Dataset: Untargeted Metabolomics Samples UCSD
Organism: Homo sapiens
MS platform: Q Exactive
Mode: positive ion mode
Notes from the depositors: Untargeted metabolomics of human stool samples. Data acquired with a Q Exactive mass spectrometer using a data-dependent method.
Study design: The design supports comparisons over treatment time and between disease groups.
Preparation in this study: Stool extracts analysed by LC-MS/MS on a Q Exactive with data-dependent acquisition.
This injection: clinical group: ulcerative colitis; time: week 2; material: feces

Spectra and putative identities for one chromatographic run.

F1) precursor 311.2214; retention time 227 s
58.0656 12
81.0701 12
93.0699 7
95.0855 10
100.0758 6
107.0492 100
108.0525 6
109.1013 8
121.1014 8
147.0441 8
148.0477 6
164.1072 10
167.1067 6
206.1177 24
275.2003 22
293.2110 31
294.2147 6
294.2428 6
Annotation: The ion is C18H31O4+.
Peaks:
- m/z 293.2110 C18H29O3+ loss of H2O
- m/z 275.2003 C18H27O2+ loss of 2 H2O
- m/z 167.1067 C10H15O2+
- m/z 147.0441 C9H7O2+
- m/z 121.1014 C9H13+
- m/z 109.1013 C8H13+
- m/z 107.0492 C7H7O+
- m/z 95.0855 C7H11+
- m/z 93.0699 C7H9+
- m/z 81.0701 C6H9+

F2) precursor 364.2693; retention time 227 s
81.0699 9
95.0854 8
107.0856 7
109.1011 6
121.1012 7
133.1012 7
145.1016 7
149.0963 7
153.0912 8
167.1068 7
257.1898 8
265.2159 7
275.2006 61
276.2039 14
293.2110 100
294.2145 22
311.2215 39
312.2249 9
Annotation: Likely formula C18H34O6 ([M+NH4]+, ion C18H38NO6+).
Candidates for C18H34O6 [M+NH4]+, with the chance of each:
- Phloionic acid, O=C(O)CCCCCCCC(O)C(O)CCCCCCCC(=O)O 46%
- something else 54%
Peaks:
- m/z 311.2215 C18H31O4+ loss of 2 H2O + NH3
- m/z 293.2110 C18H29O3+ loss of H9NO3
- m/z 275.2006 C18H27O2+ loss of H11NO4
- m/z 265.2159 C17H29O2+ loss of CH9NO4
- m/z 167.1068 C10H15O2+
- m/z 153.0912 C9H13O2+
- m/z 149.0963 C10H13O+
- m/z 145.1016 C11H13+
- m/z 133.1012 C10H13+
- m/z 121.1012 C9H13+
- m/z 109.1011 C8H13+
- m/z 107.0856 C8H11+
- m/z 95.0854 C7H11+
- m/z 81.0699 C6H9+

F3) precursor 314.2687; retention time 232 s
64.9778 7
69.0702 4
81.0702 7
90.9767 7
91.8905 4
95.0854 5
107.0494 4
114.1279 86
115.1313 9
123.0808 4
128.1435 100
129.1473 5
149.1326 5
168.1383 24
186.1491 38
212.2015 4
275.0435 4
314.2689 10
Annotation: The ion is C18H36NO3+.
Peaks:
- m/z 314.2689 C18H36NO3+ (precursor)
- m/z 186.1491 C10H20NO2+
- m/z 168.1383 C10H18NO+
- m/z 149.1326 C11H17+
- m/z 128.1435 C8H18N+
- m/z 114.1279 C7H16N+
- m/z 95.0854 C7H11+
- m/z 81.0702 C6H9+
- m/z 69.0702 C5H9+

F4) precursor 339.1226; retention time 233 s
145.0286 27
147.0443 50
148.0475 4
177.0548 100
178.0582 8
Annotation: Formula C20H18O5, ion [M+H]+. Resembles Demethoxycurcumin (COc1cc(C=CC(=O)CC(=O)C=Cc2ccc(O)cc2)ccc1O) but not peak for peak; possibly an isomer.
Peaks:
- m/z 177.0548 C10H9O3+
- m/z 147.0443 C9H7O2+
- m/z 145.0286 C9H5O2+

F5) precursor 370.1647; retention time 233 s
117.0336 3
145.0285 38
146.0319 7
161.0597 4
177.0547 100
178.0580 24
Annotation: The ion is C21H24NO5+.
Peaks:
- m/z 177.0547 C10H9O3+
- m/z 145.0285 C9H5O2+

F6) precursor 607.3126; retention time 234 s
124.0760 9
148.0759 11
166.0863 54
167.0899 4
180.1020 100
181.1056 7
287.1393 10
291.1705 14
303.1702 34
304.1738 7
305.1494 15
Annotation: The ion is C33H43N4O7+.
Peaks:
- m/z 305.1494 C16H21N2O4+
- m/z 303.1702 C17H23N2O3+
- m/z 291.1705 C16H23N2O3+
- m/z 287.1393 C16H19N2O3+
- m/z 180.1020 C10H14NO2+
- m/z 166.0863 C9H12NO2+
- m/z 148.0759 C9H10NO+
- m/z 124.0760 C7H10NO+

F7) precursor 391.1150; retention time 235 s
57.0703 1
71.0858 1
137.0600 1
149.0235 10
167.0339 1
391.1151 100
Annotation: Likely formula C21H20O6 ([M+Na]+, ion C21H20NaO6+).
Candidates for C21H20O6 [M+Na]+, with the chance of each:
- curcumin, COc1cc(C=CC(=O)CC(=O)C=Cc2ccc(O)c(OC)c2)ccc1O 18%
- something else 82%
Peaks:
- m/z 391.1151 C21H20NaO6+ (precursor)
- m/z 167.0339 C8H7O4+
- m/z 149.0235 C8H5O3+
- m/z 137.0600 C8H9O2+
- m/z 71.0858 C5H11+
- m/z 57.0703 C4H9+

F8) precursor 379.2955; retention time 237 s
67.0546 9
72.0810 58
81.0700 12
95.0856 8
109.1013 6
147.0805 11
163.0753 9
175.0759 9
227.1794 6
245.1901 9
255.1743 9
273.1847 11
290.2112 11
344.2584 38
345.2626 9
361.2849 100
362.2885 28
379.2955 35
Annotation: Likely formula C22H38N2O3 ([M+H]+, ion C22H39N2O3+).
Peaks:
- m/z 379.2955 C22H39N2O3+ (precursor)
- m/z 361.2849 C22H37N2O2+ loss of H2O
- m/z 344.2584 C22H34NO2+ loss of H2O + NH3
- m/z 290.2112 C18H28NO2+ loss of C4H11NO
- m/z 245.1901 C17H25O+
- m/z 175.0759 C11H11O2+
- m/z 163.0753 C10H11O2+
- m/z 147.0805 C10H11O+
- m/z 109.1013 C8H13+
- m/z 95.0856 C7H11+
- m/z 81.0700 C6H9+
- m/z 72.0810 C4H10N+
- m/z 67.0546 C5H7+

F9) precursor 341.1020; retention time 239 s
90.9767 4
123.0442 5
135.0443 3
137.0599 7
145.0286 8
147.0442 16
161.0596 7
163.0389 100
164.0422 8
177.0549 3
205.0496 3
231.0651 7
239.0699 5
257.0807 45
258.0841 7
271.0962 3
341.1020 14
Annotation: Likely formula C19H16O6 ([M+H]+, ion C19H17O6+).
Candidates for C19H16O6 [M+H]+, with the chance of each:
- tetrahydroxycurcumin, O=C(C=Cc1ccc(O)c(O)c1)CC(=O)C=Cc1ccc(O)c(O)c1 49%
- O=C(C=Cc1cc(O)ccc1O)CC(=O)C=Cc1cccc(O)c1O 5%
- O=C(C=Cc1ccc(O)c(O)c1)CC(=O)C=Cc1cc(O)ccc1O 4%
- something else 42%
Peaks:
- m/z 341.1020 C19H17O6+ (precursor)
- m/z 257.0807 C15H13O4+ loss of C4H4O2
- m/z 239.0699 C15H11O3+
- m/z 231.0651 C13H11O4+
- m/z 163.0389 C9H7O3+
- m/z 161.0596 C10H9O2+
- m/z 147.0442 C9H7O2+
- m/z 145.0286 C9H5O2+
- m/z 137.0599 C8H9O2+
- m/z 123.0442 C7H7O2+

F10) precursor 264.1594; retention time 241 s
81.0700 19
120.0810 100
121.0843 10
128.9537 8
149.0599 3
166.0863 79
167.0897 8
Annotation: Phe-C6:0, C15H21NO3, [M+H]+, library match (level 2). SMILES CCCCCC(=O)NC(Cc1ccccc1)C(=O)O.
Peaks:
- m/z 166.0863 C9H12NO2+ (*NC(Cc1ccccc1)C(=O)O)
- m/z 149.0599 C9H9O2+ (*C(Cc1ccccc1)C(=O)O)
- m/z 120.0810 C8H10N+ phenylalanine immonium

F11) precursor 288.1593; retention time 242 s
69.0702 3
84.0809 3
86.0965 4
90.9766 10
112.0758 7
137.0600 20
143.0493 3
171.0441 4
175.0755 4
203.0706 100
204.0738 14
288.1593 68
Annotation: The ion is C17H22NO3+.
Peaks:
- m/z 288.1593 C17H22NO3+ (precursor)
- m/z 203.0706 C12H11O3+ loss of C5H11N
- m/z 175.0755 C11H11O2+
- m/z 137.0600 C8H9O2+
- m/z 112.0758 C6H10NO+

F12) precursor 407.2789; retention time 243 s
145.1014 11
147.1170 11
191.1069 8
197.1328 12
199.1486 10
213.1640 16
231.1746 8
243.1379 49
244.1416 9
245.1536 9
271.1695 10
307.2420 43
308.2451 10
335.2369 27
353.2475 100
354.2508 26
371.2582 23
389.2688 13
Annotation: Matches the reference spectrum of 3-alpha-7-beta-12-keto. Formula C24H38O5, ion [M+H]+, structure CC(CCC(=O)O)C1CCC2C3C(O)CC4CC(O)CCC4(C)C3CC(=O)C12C.
Peaks:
- m/z 389.2688 C24H37O4+ loss of H2O
- m/z 371.2582 C24H35O3+ loss of 2 H2O
- m/z 353.2475 C24H33O2+ loss of 3 H2O
- m/z 335.2369 C24H31O+ loss of H8O4
- m/z 307.2420 C23H31+
- m/z 245.1536 C16H21O2+
- m/z 231.1746 C16H23O+
- m/z 213.1640 C16H21+
- m/z 199.1486 C15H19+
- m/z 197.1328 C15H17+
- m/z 191.1069 C12H15O2+
- m/z 147.1170 C11H15+
- m/z 145.1014 C11H13+

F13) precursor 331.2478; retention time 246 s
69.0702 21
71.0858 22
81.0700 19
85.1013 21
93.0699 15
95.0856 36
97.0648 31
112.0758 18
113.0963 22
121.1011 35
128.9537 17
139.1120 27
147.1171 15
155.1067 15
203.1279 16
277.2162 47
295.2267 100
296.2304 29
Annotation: Likely formula C18H34O5 ([M+H]+, ion C18H35O5+).
Peaks:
- m/z 295.2267 C18H31O3+ loss of 2 H2O
- m/z 277.2162 C18H29O2+ loss of 3 H2O
- m/z 203.1279 C10H19O4+
- m/z 155.1067 C9H15O2+
- m/z 147.1171 C11H15+
- m/z 139.1120 C9H15O+
- m/z 121.1011 C9H13+
- m/z 113.0963 C7H13O+
- m/z 97.0648 C6H9O+
- m/z 95.0856 C7H11+
- m/z 93.0699 C7H9+
- m/z 85.1013 C6H13+
- m/z 81.0700 C6H9+
- m/z 71.0858 C5H11+
- m/z 69.0702 C5H9+

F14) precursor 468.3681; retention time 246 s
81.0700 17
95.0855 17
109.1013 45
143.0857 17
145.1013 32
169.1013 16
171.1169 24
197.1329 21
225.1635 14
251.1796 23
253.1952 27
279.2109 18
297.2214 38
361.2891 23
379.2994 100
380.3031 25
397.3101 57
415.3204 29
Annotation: Likely formula C27H46O5 ([M+NH4]+, ion C27H50NO5+).
Peaks:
- m/z 415.3204 C27H43O3+ loss of 2 H2O + NH3
- m/z 397.3101 C27H41O2+ loss of H9NO3
- m/z 379.2994 C27H39O+ loss of H11NO4
- m/z 253.1952 C19H25+
- m/z 251.1796 C19H23+
- m/z 225.1635 C17H21+
- m/z 197.1329 C15H17+
- m/z 171.1169 C13H15+
- m/z 169.1013 C13H13+
- m/z 145.1013 C11H13+
- m/z 143.0857 C11H11+
- m/z 109.1013 C8H13+
- m/z 95.0855 C7H11+
- m/z 81.0700 C6H9+

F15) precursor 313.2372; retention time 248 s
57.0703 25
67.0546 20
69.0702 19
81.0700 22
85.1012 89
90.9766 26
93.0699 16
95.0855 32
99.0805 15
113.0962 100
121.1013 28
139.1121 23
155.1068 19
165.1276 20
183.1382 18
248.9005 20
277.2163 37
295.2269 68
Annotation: The ion is C18H33O4+.
Candidates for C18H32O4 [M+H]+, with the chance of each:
- 10,12-dioxooctadecanoic acid, CCCCCCC(=O)CC(=O)CCCCCCCCC(=O)O 13%
- something else 87%
Peaks:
- m/z 295.2269 C18H31O3+ loss of H2O
- m/z 277.2163 C18H29O2+ loss of 2 H2O
- m/z 183.1382 C11H19O2+
- m/z 165.1276 C11H17O+
- m/z 155.1068 C9H15O2+
- m/z 139.1121 C9H15O+
- m/z 121.1013 C9H13+
- m/z 113.0962 C7H13O+
- m/z 99.0805 C6H11O+
- m/z 95.0855 C7H11+
- m/z 93.0699 C7H9+
- m/z 85.1012 C6H13+
- m/z 81.0700 C6H9+
- m/z 69.0702 C5H9+
- m/z 67.0546 C5H7+
- m/z 57.0703 C4H9+

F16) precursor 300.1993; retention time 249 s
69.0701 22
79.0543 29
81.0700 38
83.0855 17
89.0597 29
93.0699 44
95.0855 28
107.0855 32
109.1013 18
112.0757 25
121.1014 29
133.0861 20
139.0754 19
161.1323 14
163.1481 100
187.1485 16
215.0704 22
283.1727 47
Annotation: The ion is C16H30NO2S+.
Peaks:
- m/z 283.1727 C16H27O2S+ loss of NH3
- m/z 187.1485 C14H19+
- m/z 163.1481 C12H19+
- m/z 161.1323 C12H17+
- m/z 139.0754 C8H11O2+
- m/z 121.1014 C9H13+
- m/z 112.0757 C6H10NO+
- m/z 109.1013 C8H13+
- m/z 107.0855 C8H11+
- m/z 95.0855 C7H11+
- m/z 93.0699 C7H9+
- m/z 83.0855 C6H11+
- m/z 81.0700 C6H9+
- m/z 79.0543 C6H7+
- m/z 69.0701 C5H9+

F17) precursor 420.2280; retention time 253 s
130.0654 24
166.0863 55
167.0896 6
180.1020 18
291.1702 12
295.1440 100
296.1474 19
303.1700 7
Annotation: Tentative composition C25H30N3O3+.
Peaks:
- m/z 303.1700 C17H23N2O3+
- m/z 295.1440 C18H19N2O2+
- m/z 291.1702 C16H23N2O3+
- m/z 180.1020 C10H14NO2+
- m/z 166.0863 C9H12NO2+
- m/z 130.0654 C9H8N+

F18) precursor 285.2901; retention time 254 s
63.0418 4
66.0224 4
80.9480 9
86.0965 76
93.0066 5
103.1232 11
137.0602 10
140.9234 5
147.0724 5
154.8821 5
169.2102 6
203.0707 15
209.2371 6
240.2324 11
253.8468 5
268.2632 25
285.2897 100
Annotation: Likely formula C17H36N2O ([M+H]+, ion C17H37N2O+).
Peaks:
- m/z 285.2897 C17H37N2O+ (precursor)
- m/z 268.2632 C17H34NO+ loss of NH3
- m/z 240.2324 C15H30NO+ loss of C2H7N
- m/z 103.1232 C5H15N2+
- m/z 86.0965 C5H12N+

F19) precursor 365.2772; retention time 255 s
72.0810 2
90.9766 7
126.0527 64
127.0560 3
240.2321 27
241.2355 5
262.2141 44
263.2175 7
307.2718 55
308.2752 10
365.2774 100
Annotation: Lauramidopropyl betaine, CCCCCCCCCCCC(=O)NCCC[N+](C)(C)CC(=O)[O-] or a close isomer (C19H38N2O3, [M+Na]+).
Candidates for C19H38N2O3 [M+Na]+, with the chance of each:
- Lauramidopropyl betaine, CCCCCCCCCCCC(=O)NCCC[N+](C)(C)CC(=O)[O-] 92%
- something else 8%
Peaks:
- m/z 365.2774 C19H38N2NaO3+ (precursor)
- m/z 307.2718 C17H36N2NaO+ loss of C2H2O2
- m/z 262.2141 C15H29NNaO+
- m/z 240.2321 C15H30NO+
- m/z 126.0527 C4H9NNaO2+

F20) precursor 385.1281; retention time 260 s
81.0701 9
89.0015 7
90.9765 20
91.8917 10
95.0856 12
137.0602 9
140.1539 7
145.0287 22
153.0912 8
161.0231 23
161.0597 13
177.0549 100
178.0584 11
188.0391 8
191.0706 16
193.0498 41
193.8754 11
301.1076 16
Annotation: Likely formula C21H20O7 ([M+H]+, ion C21H21O7+).
Candidates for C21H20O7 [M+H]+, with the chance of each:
- COc1cc(C=CC(=O)CC(=O)C=Cc2cc(O)c(O)c(OC)c2)ccc1O 14%
- something else 86%
Peaks:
- m/z 301.1076 C17H17O5+ loss of C4H4O2
- m/z 193.0498 C10H9O4+
- m/z 191.0706 C11H11O3+
- m/z 177.0549 C10H9O3+
- m/z 161.0597 C10H9O2+
- m/z 161.0231 C9H5O3+
- m/z 153.0912 C9H13O2+
- m/z 145.0287 C9H5O2+
- m/z 137.0602 C8H9O2+
- m/z 95.0856 C7H11+
- m/z 81.0701 C6H9+

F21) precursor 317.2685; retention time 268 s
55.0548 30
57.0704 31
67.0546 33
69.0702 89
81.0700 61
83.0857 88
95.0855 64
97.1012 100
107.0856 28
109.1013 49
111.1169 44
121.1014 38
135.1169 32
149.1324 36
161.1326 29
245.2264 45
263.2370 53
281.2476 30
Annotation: Likely formula C18H36O4 ([M+H]+, ion C18H37O4+). Likely class: Fatty Acyls.
Peaks:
- m/z 281.2476 C18H33O2+ loss of 2 H2O
- m/z 263.2370 C18H31O+ loss of 3 H2O
- m/z 245.2264 C18H29+ loss of H8O4
- m/z 161.1326 C12H17+
- m/z 149.1324 C11H17+
- m/z 135.1169 C10H15+
- m/z 121.1014 C9H13+
- m/z 111.1169 C8H15+
- m/z 109.1013 C8H13+
- m/z 107.0856 C8H11+
- m/z 97.1012 C7H13+
- m/z 95.0855 C7H11+
- m/z 83.0857 C6H11+
- m/z 81.0700 C6H9+
- m/z 69.0702 C5H9+
- m/z 67.0546 C5H7+
- m/z 57.0704 C4H9+
- m/z 55.0548 C4H7+

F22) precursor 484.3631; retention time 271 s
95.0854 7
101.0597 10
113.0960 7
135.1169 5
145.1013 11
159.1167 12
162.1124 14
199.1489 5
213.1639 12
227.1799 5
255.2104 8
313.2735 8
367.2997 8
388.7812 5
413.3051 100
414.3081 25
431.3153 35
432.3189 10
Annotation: Likely formula C27H46O6 ([M+NH4]+, ion C27H50NO6+). Likely class: Steroids and steroid derivatives.
Candidates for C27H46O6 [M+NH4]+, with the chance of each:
- CC(CCC(O)C(C)C(=O)O)C1CCC2C3C(O)CC4CC(O)CCC4(C)C3CC(O)C12C 13%
- CC(CCCC(C)(O)C(=O)O)C1CCC2C3C(O)CC4CC(O)CCC4(C)C3CC(O)C12C 11%
- CC(CCC(O)C(C)C(=O)O)C1C(O)CC2C3C(O)CC4CC(O)CCC4(C)C3CCC21C 3%
- something else 73%
Peaks:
- m/z 431.3153 C27H43O4+ loss of 2 H2O + NH3
- m/z 413.3051 C27H41O3+ loss of H9NO3
- m/z 367.2997 C26H39O+
- m/z 313.2735 C19H37O3+
- m/z 255.2104 C19H27+
- m/z 227.1799 C17H23+
- m/z 213.1639 C16H21+
- m/z 199.1489 C15H19+
- m/z 162.1124 C7H16NO3+
- m/z 159.1167 C12H15+
- m/z 145.1013 C11H13+
- m/z 135.1169 C10H15+
- m/z 113.0960 C7H13O+
- m/z 101.0597 C5H9O2+
- m/z 95.0854 C7H11+

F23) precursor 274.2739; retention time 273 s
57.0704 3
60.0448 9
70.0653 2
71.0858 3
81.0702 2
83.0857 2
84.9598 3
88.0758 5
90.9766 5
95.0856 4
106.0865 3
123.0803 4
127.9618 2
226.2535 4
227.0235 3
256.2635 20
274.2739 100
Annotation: The ion is C16H36NO2+.
Candidates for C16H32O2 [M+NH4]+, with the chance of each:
- Palmitic acid, CCCCCCCCCCCCCCCC(=O)O 21%
- something else 79%
Peaks:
- m/z 274.2739 C16H36NO2+ (precursor)
- m/z 256.2635 C16H34NO+ loss of H2O
- m/z 226.2535 C15H32N+ loss of CH4O2
- m/z 106.0865 C4H12NO2+
- m/z 95.0856 C7H11+
- m/z 88.0758 C4H10NO+
- m/z 83.0857 C6H11+
- m/z 81.0702 C6H9+
- m/z 71.0858 C5H11+
- m/z 70.0653 C4H8N+
- m/z 60.0448 C2H6NO+
- m/z 57.0704 C4H9+

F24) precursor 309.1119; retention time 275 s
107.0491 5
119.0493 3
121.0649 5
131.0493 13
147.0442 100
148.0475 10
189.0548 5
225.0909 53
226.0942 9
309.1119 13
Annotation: Neutral formula C19H16O4 ([M+H]+); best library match Bisdemethoxycurcumin, SMILES O=C(C=Cc1ccc(O)cc1)CC(=O)C=Cc1ccc(O)cc1. Ambiguous: 5-hydroxy-1,7-bis(4-hydroxyphenyl)hepta-1,4,6-trien-3-one (O=C(C=Cc1ccc(O)cc1)C=C(O)C=Cc1ccc(O)cc1) fits too.
Peaks:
- m/z 309.1119 C19H17O4+ (precursor)
- m/z 225.0909 C15H13O2+ loss of C4H4O2
- m/z 189.0548 C11H9O3+
- m/z 147.0442 C9H7O2+
- m/z 131.0493 C9H7O+
- m/z 121.0649 C8H9O+
- m/z 119.0493 C8H7O+
- m/z 107.0491 C7H7O+

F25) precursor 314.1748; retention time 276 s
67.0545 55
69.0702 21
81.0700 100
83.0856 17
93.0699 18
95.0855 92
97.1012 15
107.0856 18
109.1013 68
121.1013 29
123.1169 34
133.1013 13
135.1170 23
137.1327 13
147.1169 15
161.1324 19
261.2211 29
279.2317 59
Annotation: The ion is C19H24NO3+.
Peaks:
- m/z 161.1324 C12H17+
- m/z 147.1169 C11H15+
- m/z 137.1327 C10H17+
- m/z 135.1170 C10H15+
- m/z 133.1013 C10H13+
- m/z 123.1169 C9H15+
- m/z 121.1013 C9H13+
- m/z 109.1013 C8H13+
- m/z 107.0856 C8H11+
- m/z 97.1012 C7H13+
- m/z 95.0855 C7H11+
- m/z 93.0699 C7H9+
- m/z 83.0856 C6H11+
- m/z 81.0700 C6H9+
- m/z 69.0702 C5H9+
- m/z 67.0545 C5H7+

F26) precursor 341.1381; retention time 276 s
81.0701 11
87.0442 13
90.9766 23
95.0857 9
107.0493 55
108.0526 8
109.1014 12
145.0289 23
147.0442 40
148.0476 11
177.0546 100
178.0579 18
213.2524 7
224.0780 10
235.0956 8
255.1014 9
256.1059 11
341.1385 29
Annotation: Likely formula C20H20O5 ([M+H]+, ion C20H21O5+). Likely class: Diarylheptanoids.
Candidates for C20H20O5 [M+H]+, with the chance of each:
- COc1cc(C=CC(=O)CC(=O)CCc2ccc(O)cc2)ccc1O 53%
- something else 47%
Peaks:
- m/z 341.1385 C20H21O5+ (precursor)
- m/z 255.1014 C16H15O3+ loss of C4H6O2
- m/z 177.0546 C10H9O3+
- m/z 147.0442 C9H7O2+
- m/z 145.0289 C9H5O2+
- m/z 109.1014 C8H13+
- m/z 107.0493 C7H7O+
- m/z 95.0857 C7H11+
- m/z 87.0442 C4H7O2+
- m/z 81.0701 C6H9+

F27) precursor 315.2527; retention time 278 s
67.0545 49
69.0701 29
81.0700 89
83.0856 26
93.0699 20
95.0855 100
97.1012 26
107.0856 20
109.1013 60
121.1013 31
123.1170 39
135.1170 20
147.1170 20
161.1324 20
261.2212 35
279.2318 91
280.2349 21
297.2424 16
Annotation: Likely formula C18H34O4 ([M+H]+, ion C18H35O4+).
Candidates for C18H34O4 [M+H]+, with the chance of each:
- 18-hydroxy-(9,10)-epoxy-octadecanoate, O=C(O)CCCCCCCC1OC1CCCCCCCCO 10%
- something else 90%
Peaks:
- m/z 297.2424 C18H33O3+ loss of H2O
- m/z 279.2318 C18H31O2+ loss of 2 H2O
- m/z 261.2212 C18H29O+ loss of 3 H2O
- m/z 161.1324 C12H17+
- m/z 147.1170 C11H15+
- m/z 135.1170 C10H15+
- m/z 123.1170 C9H15+
- m/z 121.1013 C9H13+
- m/z 109.1013 C8H13+
- m/z 107.0856 C8H11+
- m/z 97.1012 C7H13+
- m/z 95.0855 C7H11+
- m/z 93.0699 C7H9+
- m/z 83.0856 C6H11+
- m/z 81.0700 C6H9+
- m/z 69.0701 C5H9+
- m/z 67.0545 C5H7+

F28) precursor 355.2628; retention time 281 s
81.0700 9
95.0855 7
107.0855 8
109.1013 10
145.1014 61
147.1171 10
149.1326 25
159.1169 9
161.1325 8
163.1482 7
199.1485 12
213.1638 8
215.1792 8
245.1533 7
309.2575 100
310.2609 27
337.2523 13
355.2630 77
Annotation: The ion is C24H35O2+.
Peaks:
- m/z 355.2630 C24H35O2+ (precursor)
- m/z 337.2523 C24H33O+ loss of H2O
- m/z 309.2575 C23H33+ loss of CH2O2
- m/z 245.1533 C16H21O2+
- m/z 215.1792 C16H23+
- m/z 213.1638 C16H21+
- m/z 199.1485 C15H19+
- m/z 163.1482 C12H19+
- m/z 161.1325 C12H17+
- m/z 159.1169 C12H15+
- m/z 149.1326 C11H17+
- m/z 147.1171 C11H15+
- m/z 145.1014 C11H13+
- m/z 109.1013 C8H13+
- m/z 107.0855 C8H11+
- m/z 95.0855 C7H11+
- m/z 81.0700 C6H9+

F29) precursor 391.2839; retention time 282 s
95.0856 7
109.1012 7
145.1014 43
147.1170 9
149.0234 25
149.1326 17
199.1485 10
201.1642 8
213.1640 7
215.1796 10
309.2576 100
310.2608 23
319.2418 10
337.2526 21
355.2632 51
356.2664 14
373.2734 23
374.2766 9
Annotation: Level 2: 12-Ketolithocholic acid | C24H38O4 | [M+H]+ | CC(CCC(=O)O)C1CCC2C3CCC4CC(O)CCC4(C)C3CC(=O)C12C.
Peaks:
- m/z 373.2734 C24H37O3+ loss of H2O
- m/z 355.2632 C24H35O2+ loss of 2 H2O
- m/z 337.2526 C24H33O+ loss of 3 H2O
- m/z 319.2418 C24H31+ loss of H8O4
- m/z 309.2576 C23H33+ loss of CH6O4
- m/z 215.1796 C16H23+
- m/z 213.1640 C16H21+
- m/z 201.1642 C15H21+
- m/z 199.1485 C15H19+
- m/z 149.1326 C11H17+
- m/z 147.1170 C11H15+
- m/z 145.1014 C11H13+
- m/z 109.1012 C8H13+
- m/z 95.0856 C7H11+
